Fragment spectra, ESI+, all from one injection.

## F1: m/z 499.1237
strong (>30%): 163.0397 [C9H7O3+ caffeoyl acylium]
medium (5-30%): 89.0393 [C7H5+] 117.0341 [C8H5O+] 135.0448 [C8H7O2+ (piece *C=Cc1ccc(O)c(O)c1)] 145.0291 [C9H5O2+] 164.0427 319.0823 [C16H15O7+]
weak (<5%): 107.0491 [C7H7O+] 136.0486 146.0310 499.1219 [C25H23O11+ (precursor)]
Annotation: [M+H-H2O]+ of Isochlorogenic acid A (C25H24O12); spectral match. O=C(C=Cc1ccc(O)c(O)c1)OC1CC(O)(C(=O)O)CC(OC(=O)C=Cc2ccc(O)c(O)c2)C1O. Class: Organic oxygen compounds > Organooxygen compounds.

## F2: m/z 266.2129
strong (>30%): 81.0706 [C6H9+] 84.0818 [C5H10N+] 130.0873 [C6H12NO2+]
medium (5-30%): 67.0551 [C5H7+] 69.0708 [C5H9+] 79.0551 [C6H7+] 82.0727 85.0854 95.0861 [C7H11+] 131.0901 266.2119 [C16H28NO2+ (precursor)]
weak (<5%): 128.0713 [C6H10NO2+] 130.1413 137.1337 [C10H17+]
Annotation: Ion C16H28NO2+, likely [M+H]+ of C16H27NO2; structure open. Class: Carboxylic acids and derivatives. (p = 0.92).
Candidates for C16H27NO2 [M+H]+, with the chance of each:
  CC(C)=CCCC(C)=CCOC(=O)CN1CCCC1 (in silico), p=0.08
  CC(C)=CCCC(C)=CCN1CCCCC1C(=O)O (in silico), p=0.03
  none of these, p=0.89

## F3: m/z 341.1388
strong (>30%): 137.0605 [C8H9O2+] 187.0760 [C12H11O2+] 202.0781 [C16H10+•] 203.0862 [C16H11+] 211.0756 [C14H11O2+] 212.0468 [C13H8O3+•] 227.0712 [C14H11O3+] 231.0807 [C17H11O+] 248.0829 [C17H12O2+•] 255.0652 [C15H11O4+] 270.0892 [C16H14O4+•] 291.1022 [C19H15O3+]
medium (5-30%): 144.0573 [C10H8O+•] 168.0575 [C12H8O+•] 184.0526 [C12H8O2+•] 191.0862 [C15H11+] 196.0529 [C13H8O2+•] 197.0602 [C13H9O2+] 205.0660 [C15H9O+] 213.0542 219.0807 [C16H11O+] 220.0872 239.0710 [C15H11O3+] 240.0783 [C15H12O3+•] 247.0750 [C17H11O2+] 263.1072 [C18H15O2+] 271.0949 276.0780 [C18H12O3+•]
Annotation: The ion is C20H21O5+. (p = 1.00).

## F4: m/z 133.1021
strong (>30%): 105.0703 [C8H9+] 133.1016 [C10H13+ (precursor)]
medium (5-30%): 77.0401 [C6H5+] 79.0552 [C6H7+] 91.0552 [C7H7+] 93.0710 [C7H9+] 115.0554 117.0711 [C9H9+] 117.9595 118.0776 [C9H10+•] 131.0866
weak (<5%): 65.0394 [C5H5+] 70.9948 88.0038 89.0018 89.0351 91.0083 92.0586 100.0142 100.9572 103.0532 103.0582 105.0385 106.0740 107.0860 [C8H11+] 115.9627 116.0619 126.9608
Annotation: The ion is C10H13+. Class: Benzene and substituted derivatives. (p = 1.00).

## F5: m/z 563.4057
strong (>30%): 81.0708 [C6H9+] 146.0820 [C6H12NO3+]
medium (5-30%): 95.0860 [C7H11+] 100.0764 [C5H10NO+] 137.1342 [C10H17+] 147.0858 282.2062 [C16H28NO3+]
weak (<5%): 69.0700 [C5H9+] 82.0670 144.0655 283.2099
Annotation: The ion is C32H55N2O6+. (p = 0.98).
Candidates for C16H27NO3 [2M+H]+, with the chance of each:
  CC(C)=CCCC(C)=CCOC(=O)C1CC(O)CN1C (in silico), p=0.07
  CC(C)=CCCC(C)=CCN1CC(O)CCC1C(=O)O (in silico), p=0.04
  CN1CC(O)CC1C(=O)OC1CC2CCC1(C)C2(C)C, p=0.04
  CC(C)=CCCC(C)=CCN1CCOCC(C(=O)O)C1, p=0.03
  none of these, p=0.82

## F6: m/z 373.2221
strong (>30%): 109.1011 [C8H13+] 135.1171 [C10H15+] 175.1484 [C13H19+] 193.1577
medium (5-30%): 55.0540 [C4H7+] 67.0553 [C5H7+] 69.0723 71.0547 81.0707 [C6H9+] 85.0333 93.0701 [C7H9+] 95.0849 [C7H11+] 105.0695 [C8H9+] 107.0866 [C8H11+] 109.0654 [C7H9O+] 110.1042 117.0738 119.0846 121.1013 [C9H13+] 123.0810 [C8H11O+] 133.0998 136.1204 137.0975 [C9H13O+] 139.1103 149.1312 151.1108 151.1480 [C11H19+] 211.1720 [C13H23O2+]
Annotation: The ion is C19H33O7+. Class: Fatty Acyls. (p = 1.00).

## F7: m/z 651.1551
strong (>30%): 85.0291 [C4H5O2+] 141.0196 [C6H5O4+] 287.0555 [C15H11O6+]
medium (5-30%): 97.0291 [C5H5O2+] 113.0248 [C5H5O3+] 127.0401 [C6H7O3+] 159.0287 [C6H7O5+] 183.0287 [C8H7O5+] 201.0381 219.0505 [C8H11O7+] 288.0584
weak (<5%): 95.0141 111.0463 123.0083 142.0233 173.0438
Annotation: The ion is C29H31O17+. Class: Flavonoids. (p = 1.00).

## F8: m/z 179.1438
strong (>30%): 67.0556 [C5H7+] 79.0568 81.0704 [C6H9+] 91.0557 [C7H7+] 95.0872 [C7H11+] 105.0702 [C8H9+] 119.0874 133.1018 [C10H13+] 135.1172 [C10H15+] 161.1335 [C12H17+] 179.1431 [C12H19O+ (precursor)]
medium (5-30%): 69.0719 77.0373 89.0384 [C7H5+] 93.0703 [C7H9+] 96.9372 97.0642 [C6H9O+] 103.0546 106.0718 107.0857 [C8H11+] 109.0641 119.0517 123.0818 [C8H11O+] 125.0286 135.0838 140.0488 162.1404 [C12H18+•] 164.0423
Annotation: The ion is C12H19O+. (p = 1.00).

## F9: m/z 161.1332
strong (>30%): 91.0546 [C7H7+] 105.0708 [C8H9+] 119.0862 [C9H11+] 133.1021 [C10H13+] 161.1345 [C12H17+ (precursor)]
medium (5-30%): 67.0539 [C5H7+] 77.0418 79.0545 [C6H7+] 81.0716 93.0705 [C7H9+] 95.0861 [C7H11+] 106.0745 115.0575 117.0705 [C9H9+] 131.0863 [C10H11+]
weak (<5%): 69.0692 70.0756 80.0578 89.0385 92.0607 97.0310 103.0540 104.0635 105.0323 107.0832 118.0744 120.0896 134.1035
Annotation: The ion is C12H17+. (p = 0.99).

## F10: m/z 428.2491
strong (>30%): 73.0294 [C3H5O2+] 85.0290 [C4H5O2+] 97.0289 [C5H5O2+] 127.0398 [C6H7O3+] 145.0498 [C6H9O4+]
medium (5-30%): 57.0336 [C3H5O+] 61.0300 [C2H5O2+] 69.0341 [C4H5O+] 81.0327 84.0443 86.0308 87.0441 [C4H7O2+] 91.0392 [C3H7O3+] 99.0446 [C5H7O2+] 103.0396 [C4H7O3+] 109.0325 115.0387 [C5H7O3+] 133.0499 [C5H9O4+] 146.0521 163.0596 241.0710
weak (<5%): 71.0145 98.0346 116.0445 130.0513 134.0552 147.0823 249.1846
Annotation: The ion is C18H38NO10+. Class: Fatty Acyls. (p = 1.00).

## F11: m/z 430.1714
strong (>30%): 69.0341 [C4H5O+] 81.0342 [C5H5O+] 85.0290 [C4H5O2+] 87.0085 [C3H3O3+] 97.0292 [C5H5O2+] 99.0452 [C5H7O2+] 105.0193 [C3H5O4+] 109.0294 [C6H5O2+] 127.0397 [C6H7O3+] 145.0500 [C6H9O4+] 159.0293 [C6H7O5+]
medium (5-30%): 61.0293 [C2H5O2+] 68.9981 [C3HO2+] 71.0499 [C4H7O+] 73.0291 [C3H5O2+] 91.0411 108.0449 117.0190 [C4H5O4+] 126.0569 128.0444 129.0197 [C5H5O4+] 137.0594 [C8H9O2+] 147.0304 [C5H7O5+] 165.0932 [C10H13O2+] 231.0504 [C9H11O7+] 287.0564 430.1694 [C19H28NO10+ (precursor)]
weak (<5%): 160.0336
Annotation: Ion C19H28NO10+, likely [M+NH4]+ of C19H24O10; structure open. (p = 0.96).
Candidates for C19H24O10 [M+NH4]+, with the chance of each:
  C=CCc1ccc(OC2OC(COC(=O)CC(=O)O)C(O)C(O)C2O)c(OC)c1, p=0.26
  none of these, p=0.74

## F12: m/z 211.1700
strong (>30%): 67.0546 [C5H7+] 81.0710 [C6H9+] 95.0867 [C7H11+] 105.0714 [C8H9+] 107.0862 [C8H11+] 109.1015 [C8H13+] 119.0865 123.0809 [C8H11O+] 133.1025 [C10H13+] 135.1173 [C10H15+]
medium (5-30%): 69.0339 [C4H5O+] 69.0719 79.0550 [C6H7+] 83.0486 [C5H7O+] 83.0862 [C6H11+] 91.0557 [C7H7+] 93.0700 [C7H9+] 96.9618 109.0645 [C7H9O+] 110.1040 111.0848 120.0811 121.1029 [C9H13+] 123.1193 128.9539 137.0947 137.0987 151.1149
Annotation: Precursor ion composition C13H23O2+; no structure assigned. May be an in-source fragment of F6.

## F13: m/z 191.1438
strong (>30%): 105.0710 [C8H9+] 121.1037 133.1016 [C10H13+] 135.0453 191.1437 [C13H19O+ (precursor)]
medium (5-30%): 69.0691 77.0405 79.0561 81.0711 [C6H9+] 91.0548 [C7H7+] 93.0698 [C7H9+] 95.0858 [C7H11+] 103.0568 107.0515 107.0868 [C8H11+] 109.1026 [C8H13+] 115.0561 117.0710 [C9H9+] 118.0776 119.0864 [C9H11+] 122.0736 131.0842 134.1051 135.0810 [C9H11O+] 137.0964 [C9H13O+] 149.1321 [C11H17+] 158.1097 173.1344 [C13H17+]
Annotation: The ion is C13H19O+. (p = 1.00).

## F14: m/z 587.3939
strong (>30%): 85.0290 [C4H5O2+] 95.0863 [C7H11+] 109.1013 [C8H13+] 119.0866 [C9H11+] 133.1015 [C10H13+] 145.1029 [C11H13+] 147.1172 [C11H15+] 161.1351 189.1653 [C14H21+] 201.1650 [C15H21+] 203.1806 [C15H23+] 437.3406 [C30H45O2+]
medium (5-30%): 93.0717 105.0708 [C8H9+] 107.0860 [C8H11+] 121.1028 [C9H13+] 129.0560 [C6H9O3+] 131.0859 [C10H11+] 149.1347 159.1176 [C12H15+] 163.1501 [C12H19+] 173.1324 [C13H17+] 175.1470 187.1502 [C14H19+] 191.1841 204.1823 215.1825 283.2420 [C21H31+]
Annotation: The ion is C35H55O7+. Class: Prenol lipids. (p = 0.92).
Candidates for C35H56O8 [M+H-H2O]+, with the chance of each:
  Cauloside A, CC1(C)CCC2(C(=O)O)CCC3(C)C(=CCC4C5(C)CCC(OC6OCC(O)C(O)C6O)C(C)(CO)C5CCC43C)C2C1, p=0.30
  none of these, p=0.70

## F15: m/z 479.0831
strong (>30%): 303.0523 [C15H11O7+]
medium (5-30%): 85.0292 [C4H5O2+] 113.0240 [C5H5O3+] 137.0244 [C7H5O3+] 153.0195 [C7H5O4+] 165.0194 [C8H5O4+] 201.0554 [C12H9O3+] 229.0506 [C13H9O4+] 257.0452 [C14H9O5+] 303.1349 304.0539 305.0559
weak (<5%): 73.0292 [C3H5O2+] 95.0134 [C5H3O2+] 109.0293 111.0086 121.0292 [C7H5O2+] 141.0189 [C6H5O4+] 163.0397 173.0604 230.0539 247.0606 274.0478 285.0406 [C15H9O6+] 303.2464 303.3140 304.1375 479.0827 [C21H19O13+ (precursor)]
Annotation: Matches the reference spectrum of Quercetin-3-O-glucuronide. Formula C21H18O13, ion [M+H]+, structure O=C(O)C1OC(Oc2c(-c3ccc(O)c(O)c3)oc3cc(O)cc(O)c3c2=O)C(O)C(O)C1O. Isomers are not excluded. Belongs to Phenylpropanoids and polyketides / Flavonoids.

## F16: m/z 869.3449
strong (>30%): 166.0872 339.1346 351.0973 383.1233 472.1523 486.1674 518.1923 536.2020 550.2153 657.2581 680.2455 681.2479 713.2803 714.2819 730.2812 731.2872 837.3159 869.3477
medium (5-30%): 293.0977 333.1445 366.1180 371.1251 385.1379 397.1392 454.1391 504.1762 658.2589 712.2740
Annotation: No annotation.

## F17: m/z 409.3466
strong (>30%): 69.0731 81.0717 93.0702 [C7H9+] 95.0858 [C7H11+] 105.0700 [C8H9+] 107.0861 [C8H11+] 109.1030 [C8H13+] 119.0879 121.1029 [C9H13+] 131.0863 [C10H11+] 133.1021 [C10H13+] 135.1165 [C10H15+] 145.1021 [C11H13+] 147.1171 [C11H15+] 149.1325 [C11H17+] 159.1186 [C12H15+] 161.1332 [C12H17+] 163.1488 [C12H19+] 175.1480 [C13H19+] 177.1639 [C13H21+] 187.1492 [C14H19+] 188.1513 189.1649 [C14H21+] 203.1794 [C15H23+] 409.3459 [C29H45O+ (precursor)]
medium (5-30%): 91.0539 [C7H7+] 191.1861 213.1642 [C16H21+]
Annotation: The ion is C29H45O+. (p = 1.00).

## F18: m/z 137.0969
strong (>30%): 107.0492 [C7H7O+] 122.0732 [C8H10O+•] 137.0972 [C9H13O+ (precursor)]
medium (5-30%): 67.0545 [C5H7+] 77.0398 [C6H5+] 91.0551 [C7H7+] 98.9603 109.1006 119.0862 [C9H11+] 121.0679
weak (<5%): 66.0477 78.0469 92.0584 93.0518 93.0697 95.0516 95.0872 107.0848 108.0566
Annotation: The ion is C9H13O+. (p = 1.00).

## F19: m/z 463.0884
strong (>30%): 287.0578 [C15H11O6+] 288.0589
medium (5-30%): 85.0292 [C4H5O2+] 113.0246 [C5H5O3+] 121.0293 [C7H5O2+] 153.0195 [C7H5O4+] 165.0193 [C8H5O4+] 213.0558 [C13H9O3+] 287.1381 289.0617
weak (<5%): 73.0292 95.0133 111.0084 137.0244 141.0191 147.0448 157.0655 185.0603 231.0663 241.0506 258.0529 259.0598 287.2064 287.2463 287.3117 288.1405 463.0878 [C21H19O12+ (precursor)]
Annotation: The ion is C21H19O12+. Class: Flavonoids. (p = 1.00).

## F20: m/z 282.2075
strong (>30%): 81.0707 [C6H9+] 82.0672 100.0764 [C5H10NO+] 146.0828 [C6H12NO3+]
medium (5-30%): 67.0546 69.0708 79.0551 [C6H7+] 81.1138 95.0862 [C7H11+] 137.1333 [C10H17+] 147.0846
weak (<5%): 83.0694 96.0893 100.1243 101.0798 128.0713 [C6H10NO2+] 144.0665 146.1400
Annotation: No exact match. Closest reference: N-geranyl-L-glutamic acid, CC(C)=CCCC(C)=CC[NH2+]C(CCC(=O)O)C(=O)O ([M]+ 284.1856), shifted by -1.9793 (+CH2 -O). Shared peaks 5, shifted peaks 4. That gives C16H28NO3+. The formula is firmer than the structure.

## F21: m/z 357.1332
strong (>30%): 137.0605 [C8H9O2+] 151.0399 [C8H7O3+]
medium (5-30%): 94.0412 103.0546 [C8H7+] 115.0554 [C9H7+] 122.0370 [C7H6O2+•] 123.0455 [C7H7O2+] 124.0519 131.0502 [C9H7O+] 135.0460 [C8H7O2+] 138.0630 143.0479 150.0670 152.0436 327.1257 [C19H19O5+]
weak (<5%): 77.0370 91.0553 107.0502 108.0231 117.0739 145.0658 161.0613 163.0773 175.0771 189.0893 203.0705 [C12H11O3+] 227.0692 357.1359 [C20H21O6+ (precursor)]
Annotation: The ion is C20H21O6+. (p = 1.00).
Candidates, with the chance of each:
  Pluviatilol, COc1cc(C2OCC3C(c4ccc5c(c4)OCO5)OCC23)ccc1O as [M+H]+, p=0.30
  6-hydroxypinoresinol, COc1cc(C2OCC3C2COC3(O)c2ccc(O)c(OC)c2)ccc1O as [M+H-H2O]+, p=0.22
  4alpha-hydroxypinoresinol, COc1cc(C2OC(O)C3C(c4ccc(O)c(OC)c4)OCC23)ccc1O as [M+H-H2O]+, p=0.08
  COc1cc(C2OCC3(OC3c3ccc(O)c(OC)c3)C2CO)ccc1O as [M+H-H2O]+, p=0.05
  none of these, p=0.35

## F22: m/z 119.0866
strong (>30%): 58.0648 77.0404 91.0555 [C7H7+] 119.0879
medium (5-30%): 59.0739 67.0550 [C5H7+] 93.0700 [C7H9+] 117.0710
Annotation: The ion is C9H11+. Possibly formed in the source. (p = 0.93).
